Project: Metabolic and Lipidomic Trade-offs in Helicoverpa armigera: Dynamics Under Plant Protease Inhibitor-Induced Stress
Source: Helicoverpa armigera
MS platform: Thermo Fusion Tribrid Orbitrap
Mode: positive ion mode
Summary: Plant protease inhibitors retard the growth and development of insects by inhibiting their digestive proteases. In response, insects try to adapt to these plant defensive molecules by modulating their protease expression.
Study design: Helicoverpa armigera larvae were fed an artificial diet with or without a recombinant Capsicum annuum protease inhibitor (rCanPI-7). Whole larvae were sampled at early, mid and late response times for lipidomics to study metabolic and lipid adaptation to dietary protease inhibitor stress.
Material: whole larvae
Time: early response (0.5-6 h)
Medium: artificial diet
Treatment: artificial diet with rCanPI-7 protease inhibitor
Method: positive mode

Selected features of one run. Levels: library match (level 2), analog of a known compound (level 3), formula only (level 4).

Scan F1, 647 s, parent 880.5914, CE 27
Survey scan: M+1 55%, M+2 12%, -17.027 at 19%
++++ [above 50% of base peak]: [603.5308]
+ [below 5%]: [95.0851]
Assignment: Lipid: PI 36:2 (C45H83O13P, [M+NH4]+).
Fragment ions: 603.5308 C39H71O4+

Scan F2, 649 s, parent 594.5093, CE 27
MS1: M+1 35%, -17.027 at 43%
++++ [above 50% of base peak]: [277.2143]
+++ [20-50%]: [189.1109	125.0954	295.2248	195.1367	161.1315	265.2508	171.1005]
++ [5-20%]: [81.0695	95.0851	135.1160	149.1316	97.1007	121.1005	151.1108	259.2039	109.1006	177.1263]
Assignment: Ion C36H68NO5+, likely [M+NH4]+ of C36H64O5; structure open. Confidence 0.91.
Fragment ions: 295.2248 C18H31O3+ | 277.2143 C18H29O2+ | 265.2508 C18H33O+ | 259.2039 C18H27O+ | 195.1367 C12H19O2+ | 189.1109 C9H17O4+ | 177.1263 C12H17O+ | 171.1005 C9H15O3+ | 161.1315 C12H17+ | 151.1108 C10H15O+ | 149.1316 C11H17+ | 135.1160 C10H15+ | 125.0954 C8H13O+ | 121.1005 C9H13+ | 109.1006 C8H13+ | 97.1007 C7H13+ | 95.0851 C7H11+ | 81.0695 C6H9+

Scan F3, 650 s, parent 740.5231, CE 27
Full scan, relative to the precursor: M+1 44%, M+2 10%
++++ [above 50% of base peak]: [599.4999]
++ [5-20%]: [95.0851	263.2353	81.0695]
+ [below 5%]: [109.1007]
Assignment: Fragments are those of a phosphatidylethanolamine. Mass fits PE 36:4, C41H74NO8P, as [M+H]+.
Fragment ions: 599.4999 C39H67O4+ (C2H8NO4P lost) | 263.2353 C18H31O+ | 95.0851 C7H11+ | 81.0695 C6H9+

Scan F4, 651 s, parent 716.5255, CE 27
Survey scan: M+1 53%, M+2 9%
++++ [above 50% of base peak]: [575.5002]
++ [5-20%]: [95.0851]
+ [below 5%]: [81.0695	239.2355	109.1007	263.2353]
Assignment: [M+H]+ of PE 34:2, C39H74NO8P (rule-based lipid annotation).
Fragment ions: 575.5002 C37H67O4+ (C2H8NO4P lost) | 95.0851 C7H11+

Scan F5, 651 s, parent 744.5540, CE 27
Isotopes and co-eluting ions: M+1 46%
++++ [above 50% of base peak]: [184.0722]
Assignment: Ion C41H79NO8P+, likely [M+H]+ of C41H78NO8P; structure open. Class: Glycerophospholipids. Confidence 1.00.
Fragment ions: 184.0722 C5H15NO4P+

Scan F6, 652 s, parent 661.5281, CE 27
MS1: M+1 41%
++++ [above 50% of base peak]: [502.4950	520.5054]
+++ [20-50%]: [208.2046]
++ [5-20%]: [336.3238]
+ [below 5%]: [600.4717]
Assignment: Tentative: PE-Cer 14:1;O2/20:0 (C36H73N2O6P, [M+H]+). (ceramide phosphoethanolamine).
Fragment ions: 600.4717 C34H67NO5P+ (C2H7NO lost) | 520.5054 C34H66NO2+ (C2H8NO4P lost) | 502.4950 C34H64NO+ (C2H10NO5P lost)

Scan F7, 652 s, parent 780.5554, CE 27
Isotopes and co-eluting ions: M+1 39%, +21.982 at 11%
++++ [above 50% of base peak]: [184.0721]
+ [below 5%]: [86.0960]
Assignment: phosphatidylcholine; PC 36:5; C44H78NO8P; [M+H]+.
Fragment ions: 184.0721 C5H15NO4P+

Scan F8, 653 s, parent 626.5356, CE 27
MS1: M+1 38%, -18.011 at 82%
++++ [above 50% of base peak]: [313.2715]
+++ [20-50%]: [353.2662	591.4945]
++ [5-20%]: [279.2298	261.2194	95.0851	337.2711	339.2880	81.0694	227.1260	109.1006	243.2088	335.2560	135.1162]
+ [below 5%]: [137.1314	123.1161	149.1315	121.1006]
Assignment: Best ion formula, uncertain: C37H72NO6+.
Fragment ions: 591.4945 C37H67O5+ (H2O + NH3 lost) | 353.2662 C21H37O4+ | 339.2880 C21H39O3+ | 337.2711 C21H37O3+ | 335.2560 C21H35O3+ | 313.2715 C19H37O3+ | 279.2298 C18H31O2+ | 261.2194 C18H29O+ | 243.2088 C18H27+ | 227.1260 C12H19O4+ | 149.1315 C11H17+ | 137.1314 C10H17+ | 135.1162 C10H15+ | 123.1161 C9H15+ | 121.1006 C9H13+ | 109.1006 C8H13+ | 95.0851 C7H11+ | 81.0694 C6H9+

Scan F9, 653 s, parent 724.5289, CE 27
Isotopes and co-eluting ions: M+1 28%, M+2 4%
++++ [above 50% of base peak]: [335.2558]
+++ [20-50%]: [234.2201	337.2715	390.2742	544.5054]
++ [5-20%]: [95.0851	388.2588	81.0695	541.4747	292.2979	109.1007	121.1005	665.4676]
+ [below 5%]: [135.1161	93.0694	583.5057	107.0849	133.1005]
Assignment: Ion C41H75NO7P+, likely [M+H]+ of C41H74NO7P; structure open. Class: Glycerophospholipids. Confidence 0.96.
Fragment ions: 544.5054 C36H66NO2+ (C5H9O5P lost) | 337.2715 C21H37O3+ | 335.2558 C21H35O3+ | 292.2979 C20H38N+ | 234.2201 C16H28N+ | 135.1161 C10H15+ | 121.1005 C9H13+ | 109.1007 C8H13+ | 95.0851 C7H11+ | 93.0694 C7H9+ | 81.0695 C6H9+

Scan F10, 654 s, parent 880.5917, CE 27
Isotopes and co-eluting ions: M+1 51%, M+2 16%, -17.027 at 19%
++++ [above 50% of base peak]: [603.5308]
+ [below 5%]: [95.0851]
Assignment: PI 36:2, C45H83O13P, [M+NH4]+; phosphatidylinositol by its class-specific fragments.
Fragment ions: 603.5308 C39H71O4+

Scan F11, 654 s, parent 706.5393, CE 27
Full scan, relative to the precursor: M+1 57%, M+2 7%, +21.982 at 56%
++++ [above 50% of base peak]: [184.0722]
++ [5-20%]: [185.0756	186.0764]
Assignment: Lipid: PC 30:0 (C38H76NO8P, [M+H]+).
Fragment ions: 184.0722 C5H15NO4P+

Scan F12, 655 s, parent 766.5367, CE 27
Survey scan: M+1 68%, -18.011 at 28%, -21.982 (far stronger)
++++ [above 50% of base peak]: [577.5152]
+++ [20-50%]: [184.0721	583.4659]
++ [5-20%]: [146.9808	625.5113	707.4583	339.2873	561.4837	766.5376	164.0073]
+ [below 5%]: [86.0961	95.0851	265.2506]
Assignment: Ion formula C41H78NNaO8P+; adduct and structure open. Class: Glycerophospholipids. Confidence 0.97.
Fragment ions: 766.5376 C41H78NNaO8P+ (precursor) | 707.4583 C38H69NaO8P+ (C3H9N lost) | 625.5113 C39H70NaO4+ (C2H8NO4P lost) | 164.0073 C2H8NNaO4P+ | 146.9808 C2H5NaO4P+ | 95.0851 C7H11+ | 86.0961 C5H12N+

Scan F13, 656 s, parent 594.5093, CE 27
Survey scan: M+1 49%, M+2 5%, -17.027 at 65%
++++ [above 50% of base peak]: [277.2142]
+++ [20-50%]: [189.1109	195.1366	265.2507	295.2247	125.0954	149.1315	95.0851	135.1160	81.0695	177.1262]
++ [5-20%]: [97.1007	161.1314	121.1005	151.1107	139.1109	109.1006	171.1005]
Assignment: Ion C36H68NO5+, likely [M+NH4]+ of C36H64O5; structure open. Confidence 0.91.
Fragment ions: 295.2247 C18H31O3+ | 277.2142 C18H29O2+ | 265.2507 C18H33O+ | 195.1366 C12H19O2+ | 189.1109 C9H17O4+ | 177.1262 C12H17O+ | 171.1005 C9H15O3+ | 161.1314 C12H17+ | 151.1107 C10H15O+ | 149.1315 C11H17+ | 139.1109 C9H15O+ | 135.1160 C10H15+ | 125.0954 C8H13O+ | 121.1005 C9H13+ | 109.1006 C8H13+ | 97.1007 C7H13+ | 95.0851 C7H11+ | 81.0695 C6H9+

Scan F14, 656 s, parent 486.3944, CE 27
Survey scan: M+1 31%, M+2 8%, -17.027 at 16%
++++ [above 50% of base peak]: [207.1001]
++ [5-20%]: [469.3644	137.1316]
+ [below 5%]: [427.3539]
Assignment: Ion C31H52NO3+, likely [M+NH4]+ of C31H48O3; structure open. Class: Prenol lipids. Confidence 0.97.
Ranked candidates for C31H48O3 [M+NH4]+: CC(=O)Oc1c(C)c(C)c2c(c1C)CCC(C)(CCCC(C)CCC=C(C)CCC=C(C)C)O2 (in silico), p=21% | something else, p=79%
Fragment ions: 469.3644 C31H49O3+ (NH3 lost) | 207.1001 C12H15O3+ | 137.1316 C10H17+

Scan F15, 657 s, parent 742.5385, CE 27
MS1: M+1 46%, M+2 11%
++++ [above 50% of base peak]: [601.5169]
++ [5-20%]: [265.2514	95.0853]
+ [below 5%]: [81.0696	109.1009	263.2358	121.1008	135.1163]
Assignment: Fragments are those of a phosphatidylethanolamine. Mass fits PE 36:3, C41H76NO8P, as [M+H]+.
Fragment ions: 601.5169 C39H69O4+ (C2H8NO4P lost) | 265.2514 C18H33O+ | 95.0853 C7H11+ | 81.0696 C6H9+

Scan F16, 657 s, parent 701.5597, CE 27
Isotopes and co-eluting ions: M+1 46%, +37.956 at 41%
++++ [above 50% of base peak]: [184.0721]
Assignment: Ion C39H78N2O6P+, likely [M+H]+ of C39H77N2O6P; structure open. Class: Sphingolipids. Confidence 1.00.
Fragment ions: 184.0721 C5H15NO4P+

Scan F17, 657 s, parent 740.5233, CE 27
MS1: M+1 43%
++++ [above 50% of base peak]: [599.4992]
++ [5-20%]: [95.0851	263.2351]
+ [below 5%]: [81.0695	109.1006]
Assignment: phosphatidylethanolamine; PE 36:4; C41H74NO8P; [M+H]+.
Fragment ions: 599.4992 C39H67O4+ (C2H8NO4P lost) | 263.2351 C18H31O+ | 95.0851 C7H11+ | 81.0695 C6H9+

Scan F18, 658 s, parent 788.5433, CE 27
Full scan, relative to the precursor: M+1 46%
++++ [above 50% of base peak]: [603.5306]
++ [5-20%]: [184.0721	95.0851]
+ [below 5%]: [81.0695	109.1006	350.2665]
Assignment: Level 3: PS 36:2 | C42H78NO10P | [M+H]+. Only the total of carbons and double bonds is known.
Fragment ions: 603.5306 C39H71O4+ (C3H8NO6P lost) | 109.1006 C8H13+ | 95.0851 C7H11+ | 81.0695 C6H9+

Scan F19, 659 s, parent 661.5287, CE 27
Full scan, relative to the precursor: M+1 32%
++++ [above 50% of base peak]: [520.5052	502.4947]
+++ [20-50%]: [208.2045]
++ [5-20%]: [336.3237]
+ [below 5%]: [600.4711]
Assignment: C36H73N2O6P, [M+H]+: PE-Cer 14:1;O2/20:0 or an isomer (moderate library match). (ceramide phosphoethanolamine).
Fragment ions: 600.4711 C34H67NO5P+ (C2H7NO lost) | 520.5052 C34H66NO2+ (C2H8NO4P lost) | 502.4947 C34H64NO+ (C2H10NO5P lost)

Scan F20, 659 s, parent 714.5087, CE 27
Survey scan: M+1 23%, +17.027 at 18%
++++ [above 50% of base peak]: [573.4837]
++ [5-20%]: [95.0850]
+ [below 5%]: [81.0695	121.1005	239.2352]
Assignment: Level 3: PE 34:3 | C39H72NO8P | [M+H]+.
Fragment ions: 573.4837 C37H65O4+ (C2H8NO4P lost) | 95.0850 C7H11+

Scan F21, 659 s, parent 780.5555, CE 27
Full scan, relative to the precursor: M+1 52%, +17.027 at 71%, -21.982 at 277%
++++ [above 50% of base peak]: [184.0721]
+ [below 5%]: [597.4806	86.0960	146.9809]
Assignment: Ion C44H79NO8P+, likely [M+H]+ of C44H78NO8P; structure open. Class: Glycerophospholipids. Confidence 0.99.
Fragment ions: 184.0721 C5H15NO4P+

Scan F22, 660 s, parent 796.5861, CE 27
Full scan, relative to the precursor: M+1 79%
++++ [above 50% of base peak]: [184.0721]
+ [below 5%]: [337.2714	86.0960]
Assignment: Ion formula C45H83NO8P+; adduct and structure open. Class: Glycerophospholipids. Confidence 1.00.
Fragment ions: 337.2714 C21H37O3+ | 184.0721 C5H15NO4P+

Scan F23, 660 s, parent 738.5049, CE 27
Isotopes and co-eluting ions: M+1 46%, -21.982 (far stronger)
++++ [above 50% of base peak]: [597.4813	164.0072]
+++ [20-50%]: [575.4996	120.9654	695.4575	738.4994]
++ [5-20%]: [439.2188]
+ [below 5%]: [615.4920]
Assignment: Ion C39H74NNaO8P+, likely [M+Na]+ of C39H74NO8P; structure open. Class: Glycerophospholipids. Confidence 0.94.
Fragment ions: 738.4994 C39H74NNaO8P+ (precursor) | 695.4575 C37H69NaO8P+ (C2H5N lost) | 597.4813 C37H66NaO4+ (C2H8NO4P lost) | 439.2188 C21H37NaO6P+ | 164.0072 C2H8NNaO4P+

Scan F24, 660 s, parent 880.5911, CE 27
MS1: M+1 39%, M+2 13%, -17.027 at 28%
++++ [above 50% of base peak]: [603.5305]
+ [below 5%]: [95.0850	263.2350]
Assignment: PI 36:2, C45H83O13P, [M+NH4]+; phosphatidylinositol by its class-specific fragments.
Fragment ions: 603.5305 C39H71O4+

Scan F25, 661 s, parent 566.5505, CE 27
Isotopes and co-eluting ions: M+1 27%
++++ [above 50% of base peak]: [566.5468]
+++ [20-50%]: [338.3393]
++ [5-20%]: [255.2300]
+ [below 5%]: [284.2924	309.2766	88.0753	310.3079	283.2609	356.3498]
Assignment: Best ion formula, uncertain: C36H72NO3+. Confidence 0.78.
Fragment ions: 566.5468 C36H72NO3+ (precursor) | 338.3393 C22H44NO+ | 309.2766 C20H37O2+ | 284.2924 C18H38NO+ | 255.2300 C16H31O2+ | 88.0753 C4H10NO+

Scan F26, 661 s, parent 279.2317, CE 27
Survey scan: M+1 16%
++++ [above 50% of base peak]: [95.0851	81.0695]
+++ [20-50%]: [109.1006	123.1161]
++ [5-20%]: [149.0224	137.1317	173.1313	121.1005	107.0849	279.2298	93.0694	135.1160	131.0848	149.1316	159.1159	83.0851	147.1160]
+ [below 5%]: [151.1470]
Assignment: [M+H]+ of FA 18:3, C18H30O2; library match, given at the level the spectrum supports. Class: fatty acid.
Fragment ions: 279.2298 C18H31O2+ (precursor) | 151.1470 C11H19+ (C7H12O2 lost) | 149.1316 C11H17+ (C7H14O2 lost) | 147.1160 C11H15+ (C7H16O2 lost) | 137.1317 C10H17+ (C8H14O2 lost) | 135.1160 C10H15+ (C8H16O2 lost) | 131.0848 C10H11+ (C8H20O2 lost) | 123.1161 C9H15+ (C9H16O2 lost) | 121.1005 C9H13+ (C9H18O2 lost) | 109.1006 C8H13+ (C10H18O2 lost) | 107.0849 C8H11+ (C10H20O2 lost) | 95.0851 C7H11+ (C11H20O2 lost) | 93.0694 C7H9+ (C11H22O2 lost) | 83.0851 C6H11+ (C12H20O2 lost) | 81.0695 C6H9+ (C12H22O2 lost)

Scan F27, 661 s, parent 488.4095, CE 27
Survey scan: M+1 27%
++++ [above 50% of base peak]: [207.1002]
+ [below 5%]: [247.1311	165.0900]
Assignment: Ion C31H54NO3+, likely [M+NH4]+ of C31H50O3; structure open. Class: Prenol lipids. Confidence 0.97.
Ranked candidates for C31H50O3 [M+NH4]+: C=C(C)CCCC(C)CCCC(C)CCCC1(C)CCc2c(C)c(OC(C)=O)c(C)c(C)c2O1, p=51% | CCCCCCCCCCCCCC=CCC1(C)CCc2c(C)c(OC(C)=O)c(C)c(C)c2O1, p=7% | something else, p=42%
Fragment ions: 247.1311 C15H19O3+ | 207.1002 C12H15O3+

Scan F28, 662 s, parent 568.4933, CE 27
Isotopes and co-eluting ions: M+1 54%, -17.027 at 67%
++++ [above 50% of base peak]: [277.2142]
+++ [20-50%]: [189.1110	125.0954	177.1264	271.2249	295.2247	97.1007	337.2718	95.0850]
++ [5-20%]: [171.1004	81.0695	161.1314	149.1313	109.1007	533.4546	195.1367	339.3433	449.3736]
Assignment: Lipid: DG 31:2 (C34H62O5, [M+NH4]+). Only the total of carbons and double bonds is known.
Fragment ions: 533.4546 C34H61O4+ (H2O + NH3 lost) | 337.2718 C21H37O3+ | 295.2247 C18H31O3+ | 277.2142 C18H29O2+ | 271.2249 C16H31O3+ | 195.1367 C12H19O2+ | 189.1110 C9H17O4+ | 177.1264 C12H17O+ | 171.1004 C9H15O3+ | 161.1314 C12H17+ | 149.1313 C11H17+ | 125.0954 C8H13O+ | 109.1007 C8H13+ | 97.1007 C7H13+ | 95.0850 C7H11+ | 81.0695 C6H9+

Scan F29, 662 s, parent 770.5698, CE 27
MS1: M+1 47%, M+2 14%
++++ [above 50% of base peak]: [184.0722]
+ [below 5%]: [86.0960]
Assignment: Ion formula C43H81NO8P+; adduct and structure open. Class: Glycerophospholipids. Confidence 0.99.
Fragment ions: 184.0722 C5H15NO4P+
